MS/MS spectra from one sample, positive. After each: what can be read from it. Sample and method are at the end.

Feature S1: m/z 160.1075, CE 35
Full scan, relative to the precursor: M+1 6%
# tall (25-100%)
59.0488 [C3H7O+] 101.0592 [C5H9O2+ (loss of CH5N3)] 160.1075 [precursor]
# medium (5-25%)
69.0331 [C4H5O+ (loss of C2H9N3O)] 86.0596 [C4H8NO+ (loss of C2H6N2O)]
# short (0-5%)
118.0857 [C5H12NO2+ (loss of CH2N2)] 128.0813
Result: Ion C6H14N3O2+, likely [M+H]+ of C6H13N3O2; structure open. Estimated probability 1.00. Observed at 4.1 min.
Candidates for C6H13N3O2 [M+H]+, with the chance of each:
0.49 Guanidinobutyric acid methyl ester, COC(=O)CCCNC(=N)N
0.51 none of these

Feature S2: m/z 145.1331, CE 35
# tall (25-100%)
62.9287 86.0596 [C4H8NO+ (loss of C3H9N)] 121.9656
# medium (5-25%)
58.0648 [C3H8N+ (loss of C4H9NO)] 85.0756 [C4H9N2+ (loss of C3H8O)] 103.0861 [C4H11N2O+ (loss of C3H6)] 103.9551
Result: Ion C7H17N2O+, likely [M+H]+ of C7H16N2O; structure open. Estimated probability 0.94. Observed at 4.7 min.

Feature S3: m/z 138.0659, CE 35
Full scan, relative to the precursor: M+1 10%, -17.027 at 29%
# tall (25-100%)
93.0443 [C5H5N2+ (loss of CH3NO)] 121.0391 [C6H5N2O+ (loss of NH3)]
# medium (5-25%)
66.0336 [C4H4N+ (loss of C2H4N2O)] 121.0642 138.0656 [precursor]
# short (0-5%)
56.0129 [C2H2NO+ (loss of C4H6N2)] 94.0695 95.0488 103.0540
Result: Ion formula C6H8N3O+; adduct and structure open. Estimated probability 1.00. Observed at 4.8 min.

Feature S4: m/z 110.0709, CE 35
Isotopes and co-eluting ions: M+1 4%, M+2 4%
# tall (25-100%)
69.0443 [C3H5N2+ (loss of C2H3N)] 110.0708 [precursor]
# medium (5-25%)
93.0443 [C5H5N2+ (loss of NH3)]
# short (0-5%)
91.0874 100.8807
Result: Ion formula C5H8N3+; adduct and structure open. Estimated probability 0.99. Observed at 5.1 min.

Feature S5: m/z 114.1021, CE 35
# tall (25-100%)
72.0804 [C4H10N+ (loss of CH2N2)] 97.0756 [C5H9N2+ (loss of NH3)] 114.1021 [precursor]
# medium (5-25%)
55.0288 [C2H3N2+ (loss of C3H9N)]
# short (0-5%)
55.0540 [C4H7+ (loss of CH5N3)] 96.0801
Result: Ion C5H12N3+, likely [M+H]+ of C5H11N3; structure open. Estimated probability 0.94. Observed at 4.3 min.
Candidates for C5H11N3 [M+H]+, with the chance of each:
0.45 pyrrolidine-1-carboximidamide, N=C(N)N1CCCC1
0.04 4,5,6,7-tetrahydro-1H-1,3-diazepin-2-amine, NC1=NCCCCN1
0.51 none of these

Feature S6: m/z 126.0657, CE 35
# tall (25-100%)
53.0383 [C4H5+ (loss of CH3N3O)] 54.0335 [C3H4N+ (loss of C2H4N2O)] 56.0492 [C3H6N+ (loss of C2H2N2O)] 70.0647 [C4H8N+ (loss of CN2O)] 71.0124 81.0331 81.0443 [C4H5N2+ (loss of CH3NO)] 108.0440 126.0657 [precursor]
# medium (5-25%)
80.0491
Result: Ion C5H8N3O+, likely [M+H]+ of C5H7N3O; structure open. Estimated probability 0.99. Observed at 4.4 min.

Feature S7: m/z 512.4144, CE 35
# tall (25-100%)
89.0592 [C4H9O2+] 133.0853 [C6H13O3+] 327.2012
# medium (5-25%)
79.8934 127.0897 177.1113 [C8H17O4+] 279.7459 437.7356
Result: Ion C26H58NO8+, likely [M+NH4]+ of C26H54O8; structure open. Estimated probability 0.93. Observed at 4.7 min.
Candidates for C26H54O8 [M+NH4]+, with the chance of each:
0.30 Dodecylheptaglycol, CCCCCCCCCCCCOCCOCCOCCOCCOCCOCCOCCO
0.05 CCCCCCCCCCC(C)OCCOCCOCCOCCOCCOCCOCCO (in silico)
0.65 none of these

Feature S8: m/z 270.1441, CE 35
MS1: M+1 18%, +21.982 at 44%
# tall (25-100%)
68.0492 [C4H6N+] 72.0804 [C4H10N+] 86.0597 [C4H8NO+] 114.0544 [C5H8NO2+] 129.1018 [C6H13N2O+] 181.0602 [C8H9N2O3+ (loss of C4H11NO)] 252.1333 [C12H18N3O3+ (loss of H2O)]
# medium (5-25%)
70.0646 [C4H8N+] 242.1499 270.1442 [precursor]
Result: Ion C12H20N3O4+, likely [M+H]+ of C12H19N3O4; structure open. Estimated probability 0.98. Observed at 4.1 min.

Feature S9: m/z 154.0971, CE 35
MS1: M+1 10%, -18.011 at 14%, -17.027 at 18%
# tall (25-100%)
84.0804 [C5H10N+ (loss of C2H2N2O)] 97.0755 [C5H9N2+ (loss of C2H3NO)] 154.0969 [precursor]
# medium (5-25%)
55.0289 [C2H3N2+ (loss of C5H9NO)] 112.0863 [C5H10N3+ (loss of C2H2O)] 126.0542
# short (0-5%)
120.1181 151.9015
Result: Ion formula C7H12N3O+; adduct and structure open. Estimated probability 0.99. Observed at 4.2 min.

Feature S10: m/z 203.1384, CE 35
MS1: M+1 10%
# tall (25-100%)
55.0539 [C4H7+] 61.0393 79.0539 [C6H7+] 83.0487 [C5H7O+] 85.0393 [C3H5N2O+] 89.0341 [C2H5N2O2+] 107.0852 [C8H11+ (loss of CH8N2O3)] 125.0956 [C8H13O+ (loss of CH6N2O2)] 142.1221 [C8H16NO+ (loss of CH3NO2)] 203.1384 [precursor]
Result: Ion C9H19N2O3+, likely [M+H]+ of C9H18N2O3; structure open. Estimated probability 0.90. Observed at 4.1 min.

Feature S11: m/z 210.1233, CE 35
# tall (25-100%)
192.1124 [C10H14N3O+ (loss of H2O)] 210.1229 [precursor]
# medium (5-25%)
59.0078 63.0514 63.9921 115.1316 121.0392 [C6H5N2O+ (loss of C4H11NO)] 124.0862 [C6H10N3+ (loss of C4H6O2)] 151.1225 [C9H15N2+ (loss of CHNO2)] 164.0810 [C8H10N3O+ (loss of C2H6O)]
Result: Best ion formula, uncertain: C10H16N3O2+. Estimated probability 0.73. Observed at 4.7 min.

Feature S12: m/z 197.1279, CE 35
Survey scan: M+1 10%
# tall (25-100%)
151.1224 [C9H15N2+ (loss of CH2O2)] 179.1172 [C10H15N2O+ (loss of H2O)] 197.1278 [precursor]
# medium (5-25%)
81.0443 [C4H5N2+] 82.0521 95.0599 [C5H7N2+] 109.0755 [C6H9N2+ (loss of C4H8O2)] 123.0910 [C7H11N2+ (loss of C3H6O2)] 124.0990 137.1067 [C8H13N2+ (loss of C2H4O2)]
Result: Ion C10H17N2O2+, likely [M+H]+ of C10H16N2O2; structure open. Estimated probability 0.95. Observed at 4.2 min.
Candidates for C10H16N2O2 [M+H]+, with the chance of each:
0.15 7-(1H-imidazol-2-yl)heptanoic acid, O=C(O)CCCCCCc1ncc[nH]1
0.08 7-(1H-imidazol-5-yl)heptanoic acid, O=C(O)CCCCCCc1cnc[nH]1
0.77 none of these

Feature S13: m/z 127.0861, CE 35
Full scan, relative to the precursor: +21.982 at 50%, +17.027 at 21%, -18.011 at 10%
# tall (25-100%)
70.0648 [C4H8N+ (loss of C2H3NO)] 82.0647 [C5H8N+ (loss of CH3NO)] 85.0756 [C4H9N2+ (loss of C2H2O)] 109.0755 [C6H9N2+ (loss of H2O)]
# medium (5-25%)
127.0860 [precursor]
Result: Ion formula C6H11N2O+; adduct and structure open. May be an in-source fragment. Estimated probability 0.99. Observed at 5.1 min.

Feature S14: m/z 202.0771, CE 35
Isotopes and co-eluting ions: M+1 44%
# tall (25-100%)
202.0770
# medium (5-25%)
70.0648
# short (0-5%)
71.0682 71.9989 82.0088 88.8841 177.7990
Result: No annotation. Observed at 4.2 min.

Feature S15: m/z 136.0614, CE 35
# tall (25-100%)
136.0613 [precursor]
# medium (5-25%)
119.0348 [C5H3N4+ (loss of NH3)]
# short (0-5%)
67.0287 [C3H3N2+ (loss of C2H3N3)] 73.0981 92.0238 [C4H2N3+ (loss of CH4N2)] 93.0568 94.0396 [C4H4N3+ (loss of CH2N2)] 108.9558 119.0603
Result: Ion formula C5H6N5+; adduct and structure open. Likely class: Imidazopyrimidines. Estimated probability 1.00. Observed at 4.8 min.

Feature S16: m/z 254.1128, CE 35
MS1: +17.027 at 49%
# tall (25-100%)
70.0647 [C4H8N+]
# medium (5-25%)
99.9106 155.0811 [C7H11N2O2+ (loss of C4H5NO2)] 183.0755 [C8H11N2O3+ (loss of C3H5NO)]
# short (0-5%)
68.9378 79.9057 119.1254 131.0773 135.0783
Result: Ion formula C11H16N3O4+; adduct and structure open. Estimated probability 0.99. Observed at 4.8 min.

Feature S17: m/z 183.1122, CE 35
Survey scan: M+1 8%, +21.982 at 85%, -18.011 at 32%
# tall (25-100%)
137.1068 [C8H13N2+ (loss of CH2O2)] 165.1017 [C9H13N2O+ (loss of H2O)] 183.1121 [precursor]
# medium (5-25%)
70.0648 [C4H8N+] 82.0521 95.0599 [C5H7N2+ (loss of C4H8O2)] 96.0677 97.0756 [C5H9N2+ (loss of C4H6O2)] 109.0759 [C6H9N2+ (loss of C3H6O2)] 123.0912 [C7H11N2+ (loss of C2H4O2)]
Result: Ion C9H15N2O2+, likely [M+H]+ of C9H14N2O2; structure open. Estimated probability 0.96. Observed at 4.9 min.
Candidates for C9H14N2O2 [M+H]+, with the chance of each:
0.17 6-(1H-imidazol-5-yl)hexanoic acid, O=C(O)CCCCCc1cnc[nH]1
0.83 none of these

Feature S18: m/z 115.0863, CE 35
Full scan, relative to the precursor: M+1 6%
# tall (25-100%)
70.0648 [C4H8N+ (loss of CH3NO)]
# medium (5-25%)
115.0861 [precursor]
# short (0-5%)
55.0539 [C4H7+ (loss of CH4N2O)]
Result: Ion formula C5H11N2O+; adduct and structure open. May be an in-source fragment. Estimated probability 1.00. Observed at 4.4 min.

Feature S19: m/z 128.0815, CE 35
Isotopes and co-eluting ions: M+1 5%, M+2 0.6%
# tall (25-100%)
86.0596 [C4H8NO+ (loss of CH2N2)] 128.0813 [precursor]
# medium (5-25%)
69.0331 [C4H5O+ (loss of CH5N3)] 111.0548 [C5H7N2O+ (loss of NH3)]
# short (0-5%)
83.0600
Result: Ion formula C5H10N3O+; adduct and structure open. Estimated probability 1.00. Observed at 4.9 min.
Candidates, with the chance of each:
0.07 4-guanidinobutanoic acid, NC(N)=NCCCC(=O)O as [M+H-H2O]+
0.04 NC1=NCCCC(=O)N1 as [M+H]+ (in silico)
0.89 none of these

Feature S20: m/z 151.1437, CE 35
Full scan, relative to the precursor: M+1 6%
# tall (25-100%)
59.0726 76.0753 [C3H10NO+ (loss of C3H9NO)]
# medium (5-25%)
58.0648 [C3H8N+ (loss of C3H11NO2)]
# short (0-5%)
107.0486
Result: Ion formula C6H19N2O2+; adduct and structure open. Estimated probability 1.00. Observed at 5.2 min.

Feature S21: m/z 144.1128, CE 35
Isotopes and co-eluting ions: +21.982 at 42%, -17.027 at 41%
# tall (25-100%)
84.0804 [C5H10N+ (loss of CH4N2O)] 85.0644 [C5H9O+ (loss of CH5N3)]
# medium (5-25%)
60.0553 68.0491 [C4H6N+ (loss of C2H8N2O)] 92.9982 97.0252 106.8974 128.1498 144.1125 [precursor]
Result: Ion C6H14N3O+, likely [M+H]+ of C6H13N3O; structure open. Estimated probability 0.97. Observed at 4.6 min.
Candidates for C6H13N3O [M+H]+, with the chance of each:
0.28 2-(4-oxopentyl)guanidine, CC(=O)CCCN=C(N)N
0.72 none of these

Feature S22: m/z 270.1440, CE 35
# tall (25-100%)
70.0648 [C4H8N+] 183.0757 [C8H11N2O3+ (loss of C4H9NO)]
# medium (5-25%)
98.0595 [C5H8NO+] 98.0845 155.0811 [C7H11N2O2+] 165.9771 176.0154 186.0723 204.1701 204.9016
Result: Ion C12H20N3O4+, likely [M+H]+ of C12H19N3O4; structure open. Likely class: Carboxylic acids and derivatives. Estimated probability 0.94. Observed at 4.8 min.

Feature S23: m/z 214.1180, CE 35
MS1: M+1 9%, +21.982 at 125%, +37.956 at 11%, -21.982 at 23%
# tall (25-100%)
70.0648 [C4H8N+] 115.0861 [C5H11N2O+ (loss of C4H5NO2)]
# short (0-5%)
100.0389
Result: Ion C9H16N3O3+, likely [M+H]+ of C9H15N3O3; structure open. Likely class: Carboxylic acids and derivatives. Estimated probability 0.99. Observed at 4.3 min.
Candidates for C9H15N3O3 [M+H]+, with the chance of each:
0.46 1-(2-acetamidoacetyl)pyrrolidine-2-carboxamide, CC(=O)NCC(=O)N1CCCC1C(N)=O
0.54 none of these

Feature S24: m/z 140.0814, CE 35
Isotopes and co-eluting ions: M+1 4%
# tall (25-100%)
70.0648 [C4H8N+ (loss of C2H2N2O)]
# medium (5-25%)
112.0863 [C5H10N3+ (loss of CO)] 140.0813 [precursor]
Result: Ion formula C6H10N3O+; adduct and structure open. Estimated probability 1.00. Observed at 4.2 min.

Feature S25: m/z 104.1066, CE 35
# tall (25-100%)
58.0648 [C3H8N+ (loss of C2H6O)] 60.0804 [C3H10N+ (loss of C2H4O)] 104.1065 [precursor]
# medium (5-25%)
87.0631 95.0355 100.9430
Result: Ion formula C5H14NO+; adduct and structure open. Likely class: Organonitrogen compounds. May be an in-source fragment. Estimated probability 1.00. Observed at 4.9 min.

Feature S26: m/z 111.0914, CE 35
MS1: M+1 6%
# tall (25-100%)
70.0648 [C4H8N+ (loss of C2H3N)]
# medium (5-25%)
53.0383 [C4H5+ (loss of C2H6N2)] 68.0492 [C4H6N+ (loss of C2H5N)] 95.0682 105.8873
# short (0-5%)
109.0821
Result: Ion formula C6H11N2+; adduct and structure open. Estimated probability 0.99. Observed at 4.2 min.

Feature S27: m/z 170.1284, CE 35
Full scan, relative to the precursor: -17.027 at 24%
# tall (25-100%)
70.0648 [C4H8N+] 170.1280 [precursor]
# medium (5-25%)
58.9613 59.0600 [C2H7N2+] 92.0488 [C6H6N+ (loss of C2H10N2O)] 93.0568 [C6H7N+•] 111.0913 [C6H11N2+ (loss of C2H5NO)] 146.0453 152.0813 163.9367
Result: Ion C8H16N3O+, likely [M+H]+ of C8H15N3O; structure open. Estimated probability 0.90. Observed at 4.7 min.

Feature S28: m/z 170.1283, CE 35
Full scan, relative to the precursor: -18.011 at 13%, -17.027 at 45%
# tall (25-100%)
70.0648 [C4H8N+]
# medium (5-25%)
111.0912 [C6H11N2+ (loss of C2H5NO)] 170.1281 [precursor]
# short (0-5%)
93.0568 109.1256 112.0754
Result: Ion C8H16N3O+, likely [M+H]+ of C8H15N3O; structure open. Estimated probability 0.93. Observed at 4.1 min.

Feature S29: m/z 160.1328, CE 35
# tall (25-100%)
59.0488 [C3H7O+] 60.0804 [C3H10N+] 83.0487 [C5H7O+ (loss of C3H11NO)] 101.0592 [C5H9O2+ (loss of C3H9N)] 102.0909 [C5H12NO+ (loss of C3H6O)]
# medium (5-25%)
55.0539 [C4H7+] 93.0444 160.1325 [precursor]
# short (0-5%)
86.0986 115.9333
Result: Ion formula C8H18NO2+; adduct and structure open. Estimated probability 0.99. Observed at 4.2 min.
Candidates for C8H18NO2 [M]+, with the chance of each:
0.46 (2-hydroxy-4-oxopentyl)-trimethylazanium, CC(=O)CC(O)C[N+](C)(C)C
0.54 none of these

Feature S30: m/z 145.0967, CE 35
# tall (25-100%)
60.0554 62.9287 72.0441 [C3H6NO+ (loss of C3H7NO)] 72.0552 86.0596 [C4H8NO+ (loss of C2H5NO)] 87.0436 [C4H7O2+ (loss of C2H6N2)] 87.0549 [C3H7N2O+ (loss of C3H6O)] 87.0630 104.0701 [C4H10NO2+ (loss of C2H3N)] 129.0655 [C5H9N2O2+ (loss of CH4)]
Result: Ion formula C6H13N2O2+; adduct and structure open. Estimated probability 0.99. Observed at 4.5 min.

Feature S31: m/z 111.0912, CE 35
# tall (25-100%)
68.0491 [C4H6N+ (loss of C2H5N)] 70.0647 [C4H8N+ (loss of C2H3N)] 95.0599 [C5H7N2+ (loss of CH4)] 96.0441
# medium (5-25%)
84.9792 85.9282
Result: Ion formula C6H11N2+; adduct and structure open. Estimated probability 1.00. Observed at 5.0 min.

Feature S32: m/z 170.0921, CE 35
# tall (25-100%)
70.0648 [C4H8N+] 170.0919 [precursor]
# medium (5-25%)
58.8946 59.0601 [C2H7N2+] 93.0569 100.0499 [C3H6N3O+ (loss of C4H6O)] 112.0753 [C6H10NO+ (loss of CH2N2O)] 114.0659 [C4H8N3O+ (loss of C3H4O)] 126.0657 [C5H8N3O+ (loss of C2H4O)] 145.1680
Result: Ion formula C7H12N3O2+; adduct and structure open. Estimated probability 0.96. Observed at 4.7 min.

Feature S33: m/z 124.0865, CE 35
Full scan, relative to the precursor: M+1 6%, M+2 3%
# tall (25-100%)
57.0444 [C2H5N2+ (loss of C4H5N)] 92.0365 [C5H4N2+•] 96.0552 [C4H6N3+ (loss of C2H4)] 107.0599 [C6H7N2+ (loss of NH3)] 124.0864 [precursor]
# medium (5-25%)
67.0413 68.0491 [C4H6N+ (loss of C2H4N2)] 80.0491 [C5H6N+ (loss of CH4N2)] 82.0648 [C5H8N+ (loss of CH2N2)] 93.0443 [C5H5N2+ (loss of CH5N)]
Result: Ion formula C6H10N3+; adduct and structure open. Estimated probability 1.00. Observed at 4.3 min.

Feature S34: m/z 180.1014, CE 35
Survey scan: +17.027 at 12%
# tall (25-100%)
55.0539 [C4H7+] 80.0491 [C5H6N+] 180.1012 [precursor]
# medium (5-25%)
59.0489 [C3H7O+] 101.0591 [C5H9O2+ (loss of C5H5N)] 107.0722 [C7H9N+•] 139.0746 [C8H11O2+ (loss of C2H3N)]
Result: Ion C10H14NO2+, likely [M]+ of C10H14NO2; structure open. Estimated probability 0.87. Observed at 5.1 min.
Candidates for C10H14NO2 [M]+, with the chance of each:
0.49 carboxybutylpyridinium, O=C(O)CCCC[n+]1ccccc1
0.51 none of these

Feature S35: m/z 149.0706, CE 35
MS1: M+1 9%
# tall (25-100%)
132.0439 [C8H6NO+ (loss of NH3)] 149.0704 [precursor]
# medium (5-25%)
104.0490 [C7H6N+ (loss of CH3NO)]
# short (0-5%)
95.0487 [C6H7O+ (loss of C2H2N2)] 121.0756
Result: Ion formula C8H9N2O+; adduct and structure open. Estimated probability 1.00. Observed at 4.7 min.

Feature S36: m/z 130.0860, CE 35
# tall (25-100%)
70.0648 [C4H8N+ (loss of C2H4O2)] 88.1116
# medium (5-25%)
57.0696 [C4H9+ (loss of C2H3NO2)] 74.0960 [C4H12N+ (loss of C2O2)] 130.0858 [precursor]
Result: Ion C6H12NO2+, likely [M+H]+ of C6H11NO2; structure open. Estimated probability 0.94. Observed at 4.1 min.

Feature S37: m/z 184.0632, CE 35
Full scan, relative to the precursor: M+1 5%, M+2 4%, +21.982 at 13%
# tall (25-100%)
104.1064 [C5H14NO+ (loss of SO3)] 184.0631 [precursor]
# medium (5-25%)
60.0804 [C3H10N+]
# short (0-5%)
86.0960 [C5H12N+ (loss of H2O4S)]
Result: Ion formula C5H14NO4S+; adduct and structure open. Likely class: Organic sulfuric acids and derivatives. Estimated probability 1.00. Observed at 5.0 min.

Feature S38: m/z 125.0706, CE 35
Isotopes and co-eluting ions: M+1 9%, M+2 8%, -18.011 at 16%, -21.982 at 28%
# tall (25-100%)
107.0599 [C6H7N2+ (loss of H2O)] 125.0705 [precursor]
# medium (5-25%)
53.0383 [C4H5+ (loss of C2H4N2O)] 69.0445 [C3H5N2+ (loss of C3H4O)] 80.0491 [C5H6N+ (loss of CH3NO)]
Result: Ion C6H9N2O+, likely [M+H]+ of C6H8N2O; structure open. Estimated probability 0.97. Observed at 4.7 min.
Candidates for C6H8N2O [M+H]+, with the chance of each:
0.23 2,4-diaminophenol, Nc1ccc(O)c(N)c1
0.11 4-aminopyridine-3-methanol, Nc1ccncc1CO
0.07 1H-1,4-diazepin-2-ylmethanol, OCC1=CN=CC=CN1
0.04 5-Methyl-2-pyrazinemethanol, Cc1cnc(CO)cn1
0.55 none of these

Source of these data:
Organism: Homo sapiens
Mass spectrometer: Obitrap ID-X Tribrid
Material: tibial bone
Decomposition stage: Skeletonised
Time: 219 days post-mortem
Clinical group: deceased body donor
Method: HILIC, positive ESI, metabolomics
Data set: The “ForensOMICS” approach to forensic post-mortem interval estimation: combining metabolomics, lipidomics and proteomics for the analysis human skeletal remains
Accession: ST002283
